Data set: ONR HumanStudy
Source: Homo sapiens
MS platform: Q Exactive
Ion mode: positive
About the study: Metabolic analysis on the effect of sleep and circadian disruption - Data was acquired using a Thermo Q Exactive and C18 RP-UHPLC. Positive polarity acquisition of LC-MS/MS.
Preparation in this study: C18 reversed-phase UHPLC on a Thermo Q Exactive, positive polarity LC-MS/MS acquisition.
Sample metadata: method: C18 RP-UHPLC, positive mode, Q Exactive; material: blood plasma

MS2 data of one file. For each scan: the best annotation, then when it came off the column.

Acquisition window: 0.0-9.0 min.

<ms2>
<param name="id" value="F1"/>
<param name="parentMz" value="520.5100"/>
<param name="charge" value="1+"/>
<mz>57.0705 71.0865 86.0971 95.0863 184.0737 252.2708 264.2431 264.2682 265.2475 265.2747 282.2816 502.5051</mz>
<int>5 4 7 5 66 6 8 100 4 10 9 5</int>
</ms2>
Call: ceramide; Cer 18:1;O2/16:0; C34H67NO3; [M+H-H2O]+. Observed at 7.00 min.
Assigned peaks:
- 57.0705 = C4H9+
- 95.0863 = C7H11+
- 264.2682 = C18H34N+

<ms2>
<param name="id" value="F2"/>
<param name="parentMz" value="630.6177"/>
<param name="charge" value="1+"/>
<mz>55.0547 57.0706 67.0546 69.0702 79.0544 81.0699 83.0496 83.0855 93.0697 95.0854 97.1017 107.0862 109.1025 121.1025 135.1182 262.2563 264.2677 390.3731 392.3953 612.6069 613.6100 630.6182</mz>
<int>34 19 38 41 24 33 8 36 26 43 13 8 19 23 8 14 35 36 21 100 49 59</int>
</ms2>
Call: Cer 18:1;O2/24:1, C42H81NO3, [M+H-H2O]+; ceramide by its class-specific fragments. Observed at 6.08 min.
Assigned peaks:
- 55.0547 = C4H7+
- 57.0706 = C4H9+
- 67.0546 = C5H7+
- 69.0702 = C5H9+
- 79.0544 = C6H7+
- 81.0699 = C6H9+
- 83.0496 = C5H7O+
- 83.0855 = C6H11+
- 93.0697 = C7H9+
- 95.0854 = C7H11+
- 97.1017 = C7H13+
- 107.0862 = C8H11+
- 264.2677 = C18H34N+
- 390.3731 = C26H48NO+
- 612.6069 = C42H78NO+ loss of H2O
- 630.6182 = C42H80NO2+ (precursor)

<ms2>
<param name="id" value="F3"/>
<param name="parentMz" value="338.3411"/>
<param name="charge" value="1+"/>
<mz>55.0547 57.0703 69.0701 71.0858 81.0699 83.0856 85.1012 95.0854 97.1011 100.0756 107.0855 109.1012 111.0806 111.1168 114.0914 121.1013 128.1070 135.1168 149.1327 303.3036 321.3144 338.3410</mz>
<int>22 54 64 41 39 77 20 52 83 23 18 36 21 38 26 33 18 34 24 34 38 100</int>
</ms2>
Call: C22H43NO, seen as [M+H]+: FA 22:1 amide. Observed at 5.97 min.
Assigned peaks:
- 55.0547 = C4H7+
- 57.0703 = C4H9+
- 69.0701 = C5H9+
- 71.0858 = C5H11+
- 81.0699 = C6H9+
- 83.0856 = C6H11+
- 85.1012 = C6H13+
- 95.0854 = C7H11+
- 97.1011 = C7H13+
- 100.0756 = C5H10NO+
- 107.0855 = C8H11+
- 109.1012 = C8H13+
- 111.0806 = C7H11O+
- 111.1168 = C8H15+
- 114.0914 = C6H12NO+
- 121.1013 = C9H13+
- 128.1070 = C7H14NO+
- 135.1168 = C10H15+
- 149.1327 = C11H17+ loss of C11H27NO
- 303.3036 = C22H39+ loss of H2O + NH3
- 321.3144 = C22H41O+ loss of NH3
- 338.3410 = C22H44NO+ (precursor)

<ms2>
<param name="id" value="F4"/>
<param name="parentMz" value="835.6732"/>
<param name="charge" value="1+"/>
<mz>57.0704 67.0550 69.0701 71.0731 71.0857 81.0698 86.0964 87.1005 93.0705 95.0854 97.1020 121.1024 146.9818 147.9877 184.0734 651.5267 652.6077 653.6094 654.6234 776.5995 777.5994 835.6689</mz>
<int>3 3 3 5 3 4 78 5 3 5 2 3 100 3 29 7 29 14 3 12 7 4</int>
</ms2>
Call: Likely formula C47H93N2O6P ([M+Na]+, ion C47H93N2NaO6P+). (p = 0.97). Observed at 5.96 min.
Assigned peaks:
- 86.0964 = C5H12N+
- 95.0854 = C7H11+
- 146.9818 = C2H5NaO4P+
- 835.6689 = C47H93N2NaO6P+ (precursor)

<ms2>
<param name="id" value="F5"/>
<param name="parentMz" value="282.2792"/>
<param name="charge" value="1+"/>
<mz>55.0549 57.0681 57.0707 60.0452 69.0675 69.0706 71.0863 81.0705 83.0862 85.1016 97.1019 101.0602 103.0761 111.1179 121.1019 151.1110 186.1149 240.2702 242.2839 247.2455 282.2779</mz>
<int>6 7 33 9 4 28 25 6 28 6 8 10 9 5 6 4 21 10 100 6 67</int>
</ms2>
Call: Ion formula C18H36NO+; adduct and structure open. (p = 0.99). Observed at 7.42 min.
Assigned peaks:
- 55.0549 = C4H7+
- 57.0707 = C4H9+
- 60.0452 = C2H6NO+
- 69.0706 = C5H9+
- 71.0863 = C5H11+
- 81.0705 = C6H9+
- 83.0862 = C6H11+ loss of C12H25NO
- 85.1016 = C6H13+ loss of C12H23NO
- 97.1019 = C7H13+ loss of C11H23NO
- 111.1179 = C8H15+ loss of C10H21NO
- 121.1019 = C9H13+ loss of C9H23NO
- 151.1110 = C10H15O+ loss of C8H21N
- 240.2702 = C16H34N+ loss of C2H2O
- 282.2779 = C18H36NO+ (precursor)

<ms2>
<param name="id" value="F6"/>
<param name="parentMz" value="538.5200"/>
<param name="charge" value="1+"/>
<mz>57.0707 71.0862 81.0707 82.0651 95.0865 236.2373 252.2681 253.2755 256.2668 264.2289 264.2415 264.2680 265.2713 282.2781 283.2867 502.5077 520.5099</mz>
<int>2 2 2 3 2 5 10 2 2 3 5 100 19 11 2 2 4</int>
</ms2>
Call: Lipid: Cer 18:1;O2/16:0 (C34H67NO3, [M+H]+). Observed at 6.98 min.
Assigned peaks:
- 236.2373 = C16H30N+
- 252.2681 = C17H34N+
- 264.2680 = C18H34N+
- 282.2781 = C18H36NO+

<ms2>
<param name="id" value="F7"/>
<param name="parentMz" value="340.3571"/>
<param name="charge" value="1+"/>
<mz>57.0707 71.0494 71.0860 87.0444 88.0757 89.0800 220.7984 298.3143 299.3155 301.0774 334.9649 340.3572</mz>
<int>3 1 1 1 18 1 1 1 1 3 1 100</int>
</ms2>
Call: Likely formula C22H45NO ([M+H]+, ion C22H46NO+). (p = 0.97). Observed at 6.07 min.
Assigned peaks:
- 57.0707 = C4H9+
- 71.0494 = C4H7O+
- 88.0757 = C4H10NO+
- 340.3572 = C22H46NO+ (precursor)
Candidates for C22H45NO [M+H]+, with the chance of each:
- N-octadecylbutanamide, CCCCCCCCCCCCCCCCCCNC(=O)CCC: 47%
- 2-methyl-N-octadecylpropanamide, CCCCCCCCCCCCCCCCCCNC(=O)C(C)C: 4%
- not listed: 49%

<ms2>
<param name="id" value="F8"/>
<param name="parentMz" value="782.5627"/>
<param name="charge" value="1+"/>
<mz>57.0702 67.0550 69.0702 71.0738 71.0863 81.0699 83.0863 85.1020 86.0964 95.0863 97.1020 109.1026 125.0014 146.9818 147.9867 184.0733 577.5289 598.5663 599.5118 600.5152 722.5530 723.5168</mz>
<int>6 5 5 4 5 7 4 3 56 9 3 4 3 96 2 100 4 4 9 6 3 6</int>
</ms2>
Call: Ion formula C42H82NNaO8P+; adduct and structure open. Class: Glycerophospholipids. (p = 0.95). Observed at 6.12 min.
Assigned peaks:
- 57.0702 = C4H9+
- 67.0550 = C5H7+
- 69.0702 = C5H9+
- 71.0863 = C5H11+
- 81.0699 = C6H9+
- 83.0863 = C6H11+
- 86.0964 = C5H12N+
- 95.0863 = C7H11+
- 146.9818 = C2H5NaO4P+
- 599.5118 = C34H73NaO4P+ loss of C8H9NO4

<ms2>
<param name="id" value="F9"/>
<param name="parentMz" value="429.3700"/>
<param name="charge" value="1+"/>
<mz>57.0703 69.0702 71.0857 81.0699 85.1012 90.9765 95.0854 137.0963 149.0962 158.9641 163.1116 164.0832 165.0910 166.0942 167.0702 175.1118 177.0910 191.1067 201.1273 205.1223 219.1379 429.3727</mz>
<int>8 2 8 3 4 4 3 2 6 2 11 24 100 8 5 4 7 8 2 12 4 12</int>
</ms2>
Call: Ion formula C29H49O2+; adduct and structure open. Class: Prenol lipids. (p = 0.98). Observed at 6.65 min.
Assigned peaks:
- 57.0703 = C4H9+
- 71.0857 = C5H11+
- 85.1012 = C6H13+
- 149.0962 = C10H13O+
- 163.1116 = C11H15O+
- 164.0832 = C10H12O2+•
- 165.0910 = C10H13O2+
- 175.1118 = C12H15O+
- 177.0910 = C11H13O2+
- 191.1067 = C12H15O2+
- 205.1223 = C13H17O2+
- 429.3727 = C29H49O2+ (precursor)
Candidates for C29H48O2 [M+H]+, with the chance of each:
- Cc1c(C)c2c(c(C)c1O)CCC(C)(C=CCC(C)CCCC(C)CCCC(C)C)O2: 26%
- not listed: 74%

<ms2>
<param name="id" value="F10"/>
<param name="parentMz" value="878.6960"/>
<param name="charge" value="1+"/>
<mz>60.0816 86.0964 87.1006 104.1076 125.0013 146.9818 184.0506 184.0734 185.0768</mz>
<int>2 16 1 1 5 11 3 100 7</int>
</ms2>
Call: Lipid PC O-44:5 (C52H96NO7P, [M+H]+); chains and positions are not fixed. (p = 0.97). Observed at 6.41 min.
Assigned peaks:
- 86.0964 = C5H12N+
- 184.0734 = C5H15NO4P+
